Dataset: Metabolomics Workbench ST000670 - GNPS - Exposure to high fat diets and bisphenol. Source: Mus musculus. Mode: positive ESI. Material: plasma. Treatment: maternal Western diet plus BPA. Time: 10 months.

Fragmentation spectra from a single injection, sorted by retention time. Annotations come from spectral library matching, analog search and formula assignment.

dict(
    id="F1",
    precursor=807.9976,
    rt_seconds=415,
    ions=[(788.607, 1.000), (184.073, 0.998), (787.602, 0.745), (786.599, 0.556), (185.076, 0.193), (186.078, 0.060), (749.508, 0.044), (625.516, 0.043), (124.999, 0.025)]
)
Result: No annotation.

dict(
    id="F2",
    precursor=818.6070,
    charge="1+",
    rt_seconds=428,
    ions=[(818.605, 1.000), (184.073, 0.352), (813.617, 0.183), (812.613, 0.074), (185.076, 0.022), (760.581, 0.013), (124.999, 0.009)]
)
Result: ether phosphatidylcholine; PC O-40:7; C48H84NO7P; [M+H]+.
Fragment ions: 184.073 C5H15NO4P+; 818.605 precursor

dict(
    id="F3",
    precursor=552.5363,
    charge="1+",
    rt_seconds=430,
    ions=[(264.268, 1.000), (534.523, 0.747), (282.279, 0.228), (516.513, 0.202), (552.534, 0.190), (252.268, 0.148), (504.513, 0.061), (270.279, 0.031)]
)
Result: Cer 18:1;O2/17:0, C35H69NO3, [M+H]+; ceramide by its class-specific fragments.
Fragment ions: 252.268 C17H34N+; 264.268 C18H34N+; 282.279 C18H36NO+; 504.513 C34H66NO+ loss of CH4O2; 516.513 C35H66NO+ loss of 2 H2O; 534.523 C35H68NO2+ loss of H2O; 552.534 precursor

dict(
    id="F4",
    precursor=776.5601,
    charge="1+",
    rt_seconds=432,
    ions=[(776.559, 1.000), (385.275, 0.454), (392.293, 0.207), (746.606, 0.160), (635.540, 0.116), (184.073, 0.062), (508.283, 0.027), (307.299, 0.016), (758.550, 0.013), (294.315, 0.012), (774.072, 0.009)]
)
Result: The ion is C45H79NO7P+. Confidence 1.00.
Fragment ions: 184.073 C5H15NO4P+; 385.275 C25H37O3+; 508.283 C27H43NO6P+; 635.540 C43H71O3+; 776.559 precursor

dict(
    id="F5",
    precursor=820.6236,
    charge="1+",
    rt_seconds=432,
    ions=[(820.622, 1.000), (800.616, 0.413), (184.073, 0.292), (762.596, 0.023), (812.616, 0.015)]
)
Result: Level 3: PC O-40:6 | C48H86NO7P | [M+H]+.
Fragment ions: 184.073 C5H15NO4P+; 820.622 precursor

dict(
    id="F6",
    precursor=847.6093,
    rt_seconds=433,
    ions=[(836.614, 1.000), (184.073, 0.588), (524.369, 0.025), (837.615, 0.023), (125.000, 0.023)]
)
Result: Unassigned.

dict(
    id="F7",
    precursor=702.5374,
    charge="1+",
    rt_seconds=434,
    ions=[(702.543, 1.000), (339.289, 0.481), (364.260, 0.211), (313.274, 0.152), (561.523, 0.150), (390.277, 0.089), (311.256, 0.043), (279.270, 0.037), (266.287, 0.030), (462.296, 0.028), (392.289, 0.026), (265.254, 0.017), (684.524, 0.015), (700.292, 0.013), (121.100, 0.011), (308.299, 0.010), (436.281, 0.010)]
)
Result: Likely formula C39H76NO7P ([M+H]+, ion C39H77NO7P+). Likely class: Glycerophospholipids. Confidence 1.00.
Fragment ions: 279.270 C19H35O+; 311.256 C19H35O3+; 313.274 C19H37O3+; 339.289 C21H39O3+; 364.260 C18H39NO4P+; 390.277 C20H41NO4P+; 462.296 C23H45NO6P+; 561.523 C37H69O3+; 702.543 precursor

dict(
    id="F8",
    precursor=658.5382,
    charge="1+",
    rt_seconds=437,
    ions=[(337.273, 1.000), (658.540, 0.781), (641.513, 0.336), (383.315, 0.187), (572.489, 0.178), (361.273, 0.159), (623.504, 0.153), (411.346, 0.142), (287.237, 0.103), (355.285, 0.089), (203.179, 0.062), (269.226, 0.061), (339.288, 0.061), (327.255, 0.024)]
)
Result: Lipid: DG 18:2_20:4 (C41H68O5, [M+NH4]+).
Fragment ions: 203.179 C15H23+; 269.226 C20H29+; 287.237 C20H31O+; 337.273 C21H37O3+; 339.288 C21H39O3+; 355.285 C21H39O4+; 361.273 C23H37O3+; 383.315 C23H43O4+; 411.346 C25H47O4+; 623.504 C41H67O4+ loss of H2O + NH3; 641.513 C41H69O5+ loss of NH3; 658.540 precursor

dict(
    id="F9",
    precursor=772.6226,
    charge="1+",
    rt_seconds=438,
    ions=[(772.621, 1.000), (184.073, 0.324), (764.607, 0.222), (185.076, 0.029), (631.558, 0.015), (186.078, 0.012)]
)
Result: Level 3: PC O-36:2 | C44H86NO7P | [M+H]+.
Fragment ions: 184.073 C5H15NO4P+; 772.621 precursor

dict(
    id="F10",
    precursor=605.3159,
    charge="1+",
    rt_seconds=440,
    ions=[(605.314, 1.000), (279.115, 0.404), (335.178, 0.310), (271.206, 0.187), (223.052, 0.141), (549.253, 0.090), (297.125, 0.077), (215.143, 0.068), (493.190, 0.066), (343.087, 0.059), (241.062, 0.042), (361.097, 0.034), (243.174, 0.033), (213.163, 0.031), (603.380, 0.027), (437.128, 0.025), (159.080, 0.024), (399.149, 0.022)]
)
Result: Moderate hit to Bis (2,4-di-tert-butylphenyl) pentaerythritol diphosphite, CC(C)(C)c1ccc(OP2OCC3(CO2)COP(Oc2ccc(C(C)(C)C)cc2C(C)(C)C)OC3)c(C(C)(C)C)c1; C33H50O6P2 as [M+H]+. The formula is firmer than the structure.
Fragment ions: 159.080 C11H11O+; 213.163 C16H21+; 215.143 C15H19O+; 223.052 C11H12O3P+; 243.174 C17H23O+; 271.206 C19H27O+; 335.178 C19H28O3P+; 605.314 precursor

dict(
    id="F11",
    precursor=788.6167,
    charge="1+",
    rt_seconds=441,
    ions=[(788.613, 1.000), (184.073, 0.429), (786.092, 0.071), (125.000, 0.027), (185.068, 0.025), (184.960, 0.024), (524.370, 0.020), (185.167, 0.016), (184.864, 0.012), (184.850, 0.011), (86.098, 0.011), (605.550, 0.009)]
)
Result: phosphatidylcholine; PC 36:1; C44H86NO8P; [M+H]+. Only the total of carbons and double bonds is known.
Fragment ions: 125.000 C2H6O4P+; 184.073 C5H15NO4P+; 524.370 C26H55NO7P+; 788.613 precursor

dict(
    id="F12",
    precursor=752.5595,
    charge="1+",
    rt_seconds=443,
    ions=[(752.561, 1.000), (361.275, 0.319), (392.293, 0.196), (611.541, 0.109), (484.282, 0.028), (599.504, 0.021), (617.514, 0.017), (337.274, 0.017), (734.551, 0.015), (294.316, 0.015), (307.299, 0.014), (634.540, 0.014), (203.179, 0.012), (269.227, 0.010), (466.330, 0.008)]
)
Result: [M+H]+ of PE O-38:5, C43H78NO7P. Confidence 0.99.
Fragment ions: 294.316 C20H40N+; 307.299 C21H39O+; 337.274 C21H37O3+; 361.275 C23H37O3+; 484.282 C25H43NO6P+; 599.504 C39H67O4+; 611.541 C41H71O3+; 734.551 C43H77NO6P+ loss of H2O; 752.561 precursor

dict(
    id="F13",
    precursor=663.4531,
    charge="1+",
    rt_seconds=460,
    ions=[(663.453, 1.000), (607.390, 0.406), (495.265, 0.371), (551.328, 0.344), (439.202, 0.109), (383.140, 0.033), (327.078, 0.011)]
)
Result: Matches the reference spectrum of Tris(2,4-di-tert-butylphenyl)phosphate. Formula C42H63O4P, ion [M+H]+, structure CC(C)(C)c1ccc(OP(=O)(Oc2ccc(C(C)(C)C)cc2C(C)(C)C)Oc2ccc(C(C)(C)C)cc2C(C)(C)C)c(C(C)(C)C)c1.
Fragment ions: 383.140 C22H24O4P+; 439.202 C26H32O4P+; 495.265 C30H40O4P+; 551.328 C34H48O4P+; 607.390 C38H56O4P+ loss of C4H8; 663.453 precursor

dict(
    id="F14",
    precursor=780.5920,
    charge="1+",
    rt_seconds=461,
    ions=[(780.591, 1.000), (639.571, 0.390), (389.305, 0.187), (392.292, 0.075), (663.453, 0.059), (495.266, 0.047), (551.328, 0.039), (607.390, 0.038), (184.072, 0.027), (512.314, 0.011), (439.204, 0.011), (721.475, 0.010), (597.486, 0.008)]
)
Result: The ion is C45H83NO7P+. Confidence 1.00.
Fragment ions: 184.072 C5H15NO4P+; 389.305 C25H41O3+; 639.571 C43H75O3+; 780.591 precursor

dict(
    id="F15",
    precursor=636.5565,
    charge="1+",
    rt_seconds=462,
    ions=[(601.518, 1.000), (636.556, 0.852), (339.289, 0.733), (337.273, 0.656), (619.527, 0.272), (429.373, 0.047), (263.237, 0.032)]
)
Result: [M+NH4]+ of DG 18:1_18:2, C39H70O5 (rule-based lipid annotation).
Fragment ions: 337.273 C21H37O3+; 339.289 C21H39O3+; 601.518 C39H69O4+ loss of H2O + NH3; 619.527 C39H71O5+ loss of NH3; 636.556 precursor

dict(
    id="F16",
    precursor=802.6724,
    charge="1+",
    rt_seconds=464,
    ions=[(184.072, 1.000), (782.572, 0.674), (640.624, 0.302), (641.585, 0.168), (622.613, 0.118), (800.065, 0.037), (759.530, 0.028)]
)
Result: Level 3: PC O-38:1 | C46H92NO7P | [M+H]+. Only the total of carbons and double bonds is known.
Fragment ions: 184.072 C5H15NO4P+; 622.613 C40H80NO3+; 640.624 C40H82NO4+; 641.585 C43H77O3+

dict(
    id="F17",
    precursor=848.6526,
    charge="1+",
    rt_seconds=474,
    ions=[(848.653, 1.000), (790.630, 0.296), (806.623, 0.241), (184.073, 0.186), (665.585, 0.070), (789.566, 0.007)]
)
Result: ether phosphatidylcholine; PC O-42:6; C50H90NO7P; [M+H]+.
Fragment ions: 184.073 C5H15NO4P+; 806.623 C48H87O7P+•; 848.653 precursor

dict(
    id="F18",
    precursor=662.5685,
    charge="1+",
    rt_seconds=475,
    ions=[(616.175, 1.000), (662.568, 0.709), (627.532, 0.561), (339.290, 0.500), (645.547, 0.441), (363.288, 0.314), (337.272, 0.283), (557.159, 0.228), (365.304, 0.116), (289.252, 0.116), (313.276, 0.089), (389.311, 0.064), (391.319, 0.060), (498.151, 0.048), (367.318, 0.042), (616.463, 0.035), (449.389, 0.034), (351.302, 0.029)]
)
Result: diacylglycerol; DG 38:4; C41H72O5; [M+NH4]+.
Fragment ions: 289.252 C20H33O+; 337.272 C21H37O3+; 339.290 C21H39O3+; 363.288 C23H39O3+; 365.304 C23H41O3+; 367.318 C23H43O3+; 391.319 C25H43O3+; 627.532 C41H71O4+ loss of H2O + NH3; 645.547 C41H73O5+ loss of NH3; 662.568 precursor

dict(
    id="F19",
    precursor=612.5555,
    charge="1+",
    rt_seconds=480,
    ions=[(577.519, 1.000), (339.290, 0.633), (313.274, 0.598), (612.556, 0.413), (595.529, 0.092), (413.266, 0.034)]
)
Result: Fragments are those of a diacylglycerol. Mass fits DG 16:0_18:1, C37H70O5, as [M+NH4]+.
Fragment ions: 313.274 C19H37O3+; 339.290 C21H39O3+; 577.519 C37H69O4+ loss of H2O + NH3; 595.529 C37H71O5+ loss of NH3; 612.556 precursor

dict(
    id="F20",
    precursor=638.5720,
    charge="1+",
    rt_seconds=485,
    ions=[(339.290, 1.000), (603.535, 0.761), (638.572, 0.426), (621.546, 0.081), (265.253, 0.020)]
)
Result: DG 18:1_18:1, C39H72O5, [M+NH4]+; diacylglycerol by its class-specific fragments. Double-bond positions are not determined.
Fragment ions: 339.290 C21H39O3+; 603.535 C39H71O4+ loss of H2O + NH3; 621.546 C39H73O5+ loss of NH3; 638.572 precursor

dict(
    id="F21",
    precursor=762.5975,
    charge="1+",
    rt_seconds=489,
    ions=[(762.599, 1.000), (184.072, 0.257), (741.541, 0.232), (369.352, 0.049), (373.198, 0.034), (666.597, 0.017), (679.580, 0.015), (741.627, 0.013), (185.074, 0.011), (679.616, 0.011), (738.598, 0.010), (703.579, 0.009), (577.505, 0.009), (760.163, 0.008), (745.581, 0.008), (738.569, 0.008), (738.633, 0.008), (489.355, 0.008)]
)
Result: [M+H]+ of PC 34:0, C42H84NO8P (rule-based lipid annotation).
Fragment ions: 184.072 C5H15NO4P+; 369.352 C27H45+; 666.597 C41H81NO3P+ loss of CH4O5; 762.599 precursor

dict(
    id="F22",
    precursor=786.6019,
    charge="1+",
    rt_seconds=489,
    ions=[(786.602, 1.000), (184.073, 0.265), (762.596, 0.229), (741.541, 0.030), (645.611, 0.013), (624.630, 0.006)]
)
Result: Level 3: PC 36:2 | C44H84NO8P | [M+H]+.
Fragment ions: 184.073 C5H15NO4P+; 741.541 C42H78O8P+ loss of C2H7N; 786.602 precursor

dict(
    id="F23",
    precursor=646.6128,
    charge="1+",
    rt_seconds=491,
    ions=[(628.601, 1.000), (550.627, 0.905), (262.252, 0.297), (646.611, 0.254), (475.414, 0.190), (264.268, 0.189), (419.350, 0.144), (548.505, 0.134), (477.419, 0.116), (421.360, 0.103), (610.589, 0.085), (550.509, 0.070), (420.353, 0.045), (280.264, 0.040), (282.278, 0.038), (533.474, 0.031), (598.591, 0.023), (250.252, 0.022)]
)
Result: The ion is C42H80NO3+. Confidence 0.98.
Fragment ions: 262.252 C18H32N+; 264.268 C18H34N+; 280.264 C18H34NO+; 419.350 C27H47O3+; 475.414 C31H55O3+; 477.419 C30H55NO3+•; 548.505 C35H66NO3+ loss of C7H14; 610.589 C42H76NO+ loss of 2 H2O; 628.601 C42H78NO2+ loss of H2O; 646.611 precursor

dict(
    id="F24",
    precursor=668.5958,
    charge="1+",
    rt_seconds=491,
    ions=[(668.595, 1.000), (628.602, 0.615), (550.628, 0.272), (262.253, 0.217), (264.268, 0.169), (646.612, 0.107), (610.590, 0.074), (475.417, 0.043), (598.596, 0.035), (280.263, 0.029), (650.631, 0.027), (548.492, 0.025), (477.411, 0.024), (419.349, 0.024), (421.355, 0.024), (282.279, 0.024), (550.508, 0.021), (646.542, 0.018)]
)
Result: Likely formula C42H79NO3 ([M+Na]+, ion C42H79NNaO3+). Confidence 0.93.
Fragment ions: 262.253 C18H32N+; 280.263 C18H34NO+; 475.417 C31H55O3+; 598.596 C41H76NO+ loss of CH3NaO2; 668.595 precursor

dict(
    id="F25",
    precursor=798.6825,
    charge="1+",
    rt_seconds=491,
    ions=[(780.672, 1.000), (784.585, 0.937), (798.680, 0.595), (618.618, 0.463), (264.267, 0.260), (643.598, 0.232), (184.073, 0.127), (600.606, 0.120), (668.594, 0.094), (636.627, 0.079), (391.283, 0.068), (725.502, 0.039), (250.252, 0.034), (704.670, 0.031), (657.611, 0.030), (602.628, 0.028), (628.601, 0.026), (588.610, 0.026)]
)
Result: Likely formula C47H91NO8 ([M+H]+, ion C47H92NO8+). Confidence 0.93.
Fragment ions: 184.073 C9H12O4+•; 264.267 C18H34N+; 391.283 C24H39O4+; 600.606 C41H78NO+; 618.618 C41H80NO2+; 636.627 C41H82NO3+; 780.672 C47H90NO7+ loss of H2O; 798.680 precursor

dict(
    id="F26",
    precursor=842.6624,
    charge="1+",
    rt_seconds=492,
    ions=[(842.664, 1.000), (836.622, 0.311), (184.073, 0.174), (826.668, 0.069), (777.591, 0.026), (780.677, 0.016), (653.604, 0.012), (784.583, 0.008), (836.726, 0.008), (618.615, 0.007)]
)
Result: Level 3: PC 40:2 | C48H92NO8P | [M+H]+.
Fragment ions: 184.073 C5H15NO4P+; 842.664 precursor

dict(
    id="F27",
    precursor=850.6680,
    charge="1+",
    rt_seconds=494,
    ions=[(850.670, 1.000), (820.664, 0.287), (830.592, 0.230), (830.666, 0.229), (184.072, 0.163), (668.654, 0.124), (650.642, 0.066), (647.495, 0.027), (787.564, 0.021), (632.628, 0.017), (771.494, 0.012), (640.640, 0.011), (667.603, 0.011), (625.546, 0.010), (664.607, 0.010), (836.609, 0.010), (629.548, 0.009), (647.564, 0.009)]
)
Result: [M+H]+ of PC O-42:5, C50H92NO7P (rule-based lipid annotation).
Fragment ions: 184.072 C5H15NO4P+; 650.642 C42H84NO3+; 668.654 C42H86NO4+; 850.670 precursor

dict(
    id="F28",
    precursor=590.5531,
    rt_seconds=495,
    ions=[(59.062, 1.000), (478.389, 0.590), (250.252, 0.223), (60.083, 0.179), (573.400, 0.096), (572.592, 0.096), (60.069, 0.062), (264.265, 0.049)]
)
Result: No annotation.

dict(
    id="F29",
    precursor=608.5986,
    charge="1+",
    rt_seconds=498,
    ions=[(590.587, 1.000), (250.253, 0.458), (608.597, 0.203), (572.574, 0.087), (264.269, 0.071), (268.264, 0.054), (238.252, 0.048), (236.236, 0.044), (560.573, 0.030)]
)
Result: Likely formula C39H77NO3 ([M+H]+, ion C39H78NO3+). Confidence 0.99.
Fragment ions: 236.236 C16H30N+; 238.252 C16H32N+; 250.253 C17H32N+; 264.269 C18H34N+; 268.264 C17H34NO+; 572.574 C39H74NO+ loss of 2 H2O; 590.587 C39H76NO2+ loss of H2O; 608.597 precursor
